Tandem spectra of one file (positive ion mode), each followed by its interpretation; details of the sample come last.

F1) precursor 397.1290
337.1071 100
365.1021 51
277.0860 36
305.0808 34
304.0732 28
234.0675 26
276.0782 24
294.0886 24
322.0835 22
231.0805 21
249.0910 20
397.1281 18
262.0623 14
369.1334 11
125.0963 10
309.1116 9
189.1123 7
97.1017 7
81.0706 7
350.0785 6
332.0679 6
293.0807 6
Level 4: C22H21O7+. Observed at 6.7 min.

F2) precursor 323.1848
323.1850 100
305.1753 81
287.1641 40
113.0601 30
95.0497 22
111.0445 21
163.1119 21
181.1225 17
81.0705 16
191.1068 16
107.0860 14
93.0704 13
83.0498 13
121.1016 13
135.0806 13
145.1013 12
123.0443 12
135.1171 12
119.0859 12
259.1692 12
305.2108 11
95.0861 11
Main product ions: 305.1753 C18H25O4+, 287.1641 C18H23O3+, 113.0601 C6H9O2+, 95.0497 C6H7O+. Composition C18H27O5+; not identified further. (p = 0.98). Observed at 7.0 min.

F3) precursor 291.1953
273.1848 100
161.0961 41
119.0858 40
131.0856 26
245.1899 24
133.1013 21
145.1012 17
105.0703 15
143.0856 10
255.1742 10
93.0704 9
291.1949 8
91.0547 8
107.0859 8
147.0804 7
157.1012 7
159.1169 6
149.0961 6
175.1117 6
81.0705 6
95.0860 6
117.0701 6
Composition C18H27O3+; not identified further. (p = 1.00). Observed at 6.6 min.

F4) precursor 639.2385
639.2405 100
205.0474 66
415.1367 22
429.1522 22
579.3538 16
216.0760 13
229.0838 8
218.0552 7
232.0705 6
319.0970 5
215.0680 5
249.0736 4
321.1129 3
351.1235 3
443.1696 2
Fragment formulas: 429.1522 C21H26NaO8+, 415.1367 C20H24NaO8+, 319.0970 C20H15O4+, 229.0838 C12H14NaO3+, 215.0680 C11H12NaO3+, 205.0474 C9H10NaO4+. Likely formula C32H40O12 ([M+Na]+, ion C32H40NaO12+). (p = 0.96). Observed at 7.0 min.

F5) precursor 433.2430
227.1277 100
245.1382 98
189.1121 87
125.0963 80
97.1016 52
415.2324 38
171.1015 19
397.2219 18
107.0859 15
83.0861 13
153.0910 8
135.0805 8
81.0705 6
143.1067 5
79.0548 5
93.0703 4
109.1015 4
Peaks explained: 415.2324 C21H35O8+, 245.1382 C12H21O5+, 227.1277 C12H19O4+, 189.1121 C9H17O4+, 125.0963 C8H13O+, 97.1016 C7H13+. Tentative composition C21H37O9+. Observed at 6.7 min.

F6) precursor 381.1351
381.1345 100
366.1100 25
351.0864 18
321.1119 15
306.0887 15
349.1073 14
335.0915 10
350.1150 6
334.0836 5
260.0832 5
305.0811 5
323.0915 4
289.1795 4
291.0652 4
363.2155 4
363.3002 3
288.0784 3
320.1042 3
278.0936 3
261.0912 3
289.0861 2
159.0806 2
Composition C22H21O6+; not identified further. (p = 0.99). Observed at 6.7 min.

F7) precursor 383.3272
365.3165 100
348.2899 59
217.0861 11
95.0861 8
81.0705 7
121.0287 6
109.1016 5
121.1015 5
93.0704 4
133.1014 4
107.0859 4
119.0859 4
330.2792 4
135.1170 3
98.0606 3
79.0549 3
Likely formula C22H42N2O3 ([M+H]+, ion C22H43N2O3+). (p = 0.93). Observed at 6.8 min.

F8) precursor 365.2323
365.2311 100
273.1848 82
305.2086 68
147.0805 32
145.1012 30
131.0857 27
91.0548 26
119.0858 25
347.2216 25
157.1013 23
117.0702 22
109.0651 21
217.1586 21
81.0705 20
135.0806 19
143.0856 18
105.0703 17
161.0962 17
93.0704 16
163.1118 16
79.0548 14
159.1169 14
Main product ions: 273.1848 C18H25O2+, 147.0805 C10H11O+, 145.1012 C11H13+. Composition C21H33O5+; not identified further. (p = 1.00). Observed at 6.7 min.

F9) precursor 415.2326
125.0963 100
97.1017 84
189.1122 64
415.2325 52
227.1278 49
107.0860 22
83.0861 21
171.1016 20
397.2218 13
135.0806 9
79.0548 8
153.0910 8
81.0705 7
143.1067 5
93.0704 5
Peaks explained: 227.1278 C12H19O4+, 189.1122 C9H17O4+, 125.0963 C8H13O+, 107.0860 C8H11+, 97.1017 C7H13+, 83.0861 C6H11+. Composition C21H35O8+; not identified further. (p = 0.94). Observed at 6.7 min.

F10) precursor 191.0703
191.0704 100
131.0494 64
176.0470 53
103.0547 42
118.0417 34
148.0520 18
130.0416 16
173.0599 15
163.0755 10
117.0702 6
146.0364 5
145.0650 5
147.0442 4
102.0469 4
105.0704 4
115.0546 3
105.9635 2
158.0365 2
Composition C11H11O3+; not identified further. (p = 1.00). Observed at 6.9 min.

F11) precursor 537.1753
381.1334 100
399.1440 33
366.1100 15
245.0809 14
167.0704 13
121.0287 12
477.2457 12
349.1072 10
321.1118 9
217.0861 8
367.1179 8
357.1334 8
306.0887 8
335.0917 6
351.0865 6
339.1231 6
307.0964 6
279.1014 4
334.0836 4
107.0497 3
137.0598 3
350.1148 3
Fragment formulas: 399.1440 C22H23O7+, 381.1334 C22H21O6+, 349.1072 C21H17O5+, 245.0809 C14H13O4+, 167.0704 C9H11O3+, 121.0287 C7H5O2+. Composition C29H29O10+; not identified further. (p = 0.96). Observed at 6.7 min.

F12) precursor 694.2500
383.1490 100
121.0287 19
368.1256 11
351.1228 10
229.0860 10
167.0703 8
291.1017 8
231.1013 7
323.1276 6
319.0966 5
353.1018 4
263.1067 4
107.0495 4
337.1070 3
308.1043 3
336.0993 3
Likely formula C36H36O13 ([M+NH4]+, ion C36H40NO13+). (p = 0.93). Observed at 6.8 min.

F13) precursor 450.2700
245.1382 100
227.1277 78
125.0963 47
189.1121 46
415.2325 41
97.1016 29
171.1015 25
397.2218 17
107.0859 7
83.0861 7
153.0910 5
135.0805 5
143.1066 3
Fragment formulas: 245.1382 C12H21O5+, 227.1277 C12H19O4+, 125.0963 C8H13O+. Tentative composition C21H40NO9+. Observed at 6.7 min.

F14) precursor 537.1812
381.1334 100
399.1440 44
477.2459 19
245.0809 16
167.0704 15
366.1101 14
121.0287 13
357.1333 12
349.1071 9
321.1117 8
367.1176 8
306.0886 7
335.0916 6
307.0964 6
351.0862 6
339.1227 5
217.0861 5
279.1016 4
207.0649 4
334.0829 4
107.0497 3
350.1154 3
Unassigned. Observed at 6.6 min.

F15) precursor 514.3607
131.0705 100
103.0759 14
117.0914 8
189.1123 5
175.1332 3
Likely formula C24H48O10 ([M+NH4]+, ion C24H52NO10+). Likely class: Organooxygen compounds. (p = 0.98). Observed at 6.6 min.
Chance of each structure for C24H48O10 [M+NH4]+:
  CC(O)COC(C)COC(C)COC(C)COC(C)COC(C)COC(C)COC(C)C(=O)O (in silico): 0.13
  CC(O)COC(C)COC(C)COC(C)COC(C)COC(C)COC(C)COCCC(=O)O: 0.10
  CC(O)COC(C)COC(C)COC(C)C(=O)OC(C)COC(C)COC(C)COC(C)CO: 0.04
  not listed: 0.73

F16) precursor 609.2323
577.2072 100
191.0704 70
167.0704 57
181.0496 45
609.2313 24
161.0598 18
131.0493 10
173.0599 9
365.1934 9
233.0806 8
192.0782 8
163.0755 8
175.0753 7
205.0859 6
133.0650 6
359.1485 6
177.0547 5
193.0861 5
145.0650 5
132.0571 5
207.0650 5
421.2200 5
Tentative composition C33H37O11+. (p = 0.51). Observed at 7.0 min.

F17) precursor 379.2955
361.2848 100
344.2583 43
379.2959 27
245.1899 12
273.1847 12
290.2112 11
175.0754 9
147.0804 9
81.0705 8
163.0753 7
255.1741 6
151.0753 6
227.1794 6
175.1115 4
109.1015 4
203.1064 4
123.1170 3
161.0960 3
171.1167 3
Fragment formulas: 361.2848 C22H37N2O2+, 344.2583 C22H34NO2+, 290.2112 C18H28NO2+, 245.1899 C17H25O+, 175.0754 C11H11O2+, 147.0804 C10H11O+. Likely formula C22H38N2O3 ([M+H]+, ion C22H39N2O3+). (p = 0.91). Observed at 6.7 min.

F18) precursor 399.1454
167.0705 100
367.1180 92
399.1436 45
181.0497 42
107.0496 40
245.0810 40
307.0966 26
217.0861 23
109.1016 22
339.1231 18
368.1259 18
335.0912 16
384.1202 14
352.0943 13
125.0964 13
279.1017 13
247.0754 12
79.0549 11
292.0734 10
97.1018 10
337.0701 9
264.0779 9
Composition C22H23O7+; not identified further. (p = 0.99). Observed at 7.0 min.
Chance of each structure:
  COc1cc(C=C2C(=O)OCC2Cc2cc(OC)c(O)c(OC)c2)cc(OC)c1O as [M+H-H2O]+ (in silico): 0.08
  Ciwujiatone, COc1cc(C(=O)C2COC(c3cc(OC)c(O)c(OC)c3)C2CO)cc(OC)c1O as [M+H-2H2O]+: 0.07
  not listed: 0.85

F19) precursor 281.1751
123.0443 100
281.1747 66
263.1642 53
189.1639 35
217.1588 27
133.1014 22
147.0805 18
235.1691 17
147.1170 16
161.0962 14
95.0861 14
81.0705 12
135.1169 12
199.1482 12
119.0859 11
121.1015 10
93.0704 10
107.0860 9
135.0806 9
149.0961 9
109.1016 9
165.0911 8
Composition C16H25O4+; not identified further. (p = 1.00). Observed at 7.1 min.

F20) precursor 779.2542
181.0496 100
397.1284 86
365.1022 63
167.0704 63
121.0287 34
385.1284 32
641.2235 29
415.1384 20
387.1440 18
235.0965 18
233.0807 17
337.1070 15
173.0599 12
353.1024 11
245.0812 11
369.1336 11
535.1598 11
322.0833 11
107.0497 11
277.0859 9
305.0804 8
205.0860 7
Not annotated. Observed at 6.7 min.

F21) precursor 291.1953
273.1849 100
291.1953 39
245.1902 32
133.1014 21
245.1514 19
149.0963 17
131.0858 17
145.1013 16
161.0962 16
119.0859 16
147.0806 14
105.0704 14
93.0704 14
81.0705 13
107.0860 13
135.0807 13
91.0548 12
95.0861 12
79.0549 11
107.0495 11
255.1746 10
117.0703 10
Fragment formulas: 273.1849 C18H25O2+, 245.1902 C17H25O+, 133.1014 C10H13+. Level 3: related to the [M+H-H2O]+ ion of Prostaglandin A1, CCCCCC(O)C=CC1C=CC(=O)C1CCCCCCC(=O)O, with -C2H4 (-28.0313 Da). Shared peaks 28, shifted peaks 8. Ion formula C18H27O3+. The formula is firmer than the structure. Observed at 7.0 min.

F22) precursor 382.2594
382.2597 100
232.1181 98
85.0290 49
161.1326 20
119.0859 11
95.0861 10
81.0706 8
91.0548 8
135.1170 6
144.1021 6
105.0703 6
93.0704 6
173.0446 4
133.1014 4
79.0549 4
acylcarnitine; CAR 14:3;O; C21H35NO5; [M+H]+. Observed at 6.9 min.

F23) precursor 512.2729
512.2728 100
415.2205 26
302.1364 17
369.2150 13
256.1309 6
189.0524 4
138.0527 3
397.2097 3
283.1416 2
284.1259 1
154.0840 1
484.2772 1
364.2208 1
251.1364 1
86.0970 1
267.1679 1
Likely formula C26H39N3O6 ([M+Na]+, ion C26H39N3NaO6+). Likely class: Carboxylic acids and derivatives. (p = 0.97). Observed at 6.6 min.

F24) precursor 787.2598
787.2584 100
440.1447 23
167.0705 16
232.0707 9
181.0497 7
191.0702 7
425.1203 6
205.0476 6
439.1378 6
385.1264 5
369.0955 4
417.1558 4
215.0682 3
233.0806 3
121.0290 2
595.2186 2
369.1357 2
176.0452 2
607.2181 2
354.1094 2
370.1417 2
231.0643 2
Unassigned. Observed at 6.9 min.

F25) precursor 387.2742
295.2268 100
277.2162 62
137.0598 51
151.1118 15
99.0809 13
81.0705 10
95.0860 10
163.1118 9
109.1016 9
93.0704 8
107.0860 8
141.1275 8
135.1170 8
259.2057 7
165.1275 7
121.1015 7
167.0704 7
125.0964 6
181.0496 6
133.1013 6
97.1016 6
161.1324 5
Likely formula C21H38O6 ([M+H]+, ion C21H39O6+). (p = 0.92). Observed at 6.7 min.

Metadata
Organism: Mus musculus
MS platform: Q Exactive
Study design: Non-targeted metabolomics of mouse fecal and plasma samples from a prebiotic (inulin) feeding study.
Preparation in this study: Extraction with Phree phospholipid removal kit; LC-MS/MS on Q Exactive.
Extract: Phree phospholipid removal kit
Treatment: inulin prebiotic
Study: Plasma and Fecal Samples
Tags: metabolomics, plasma
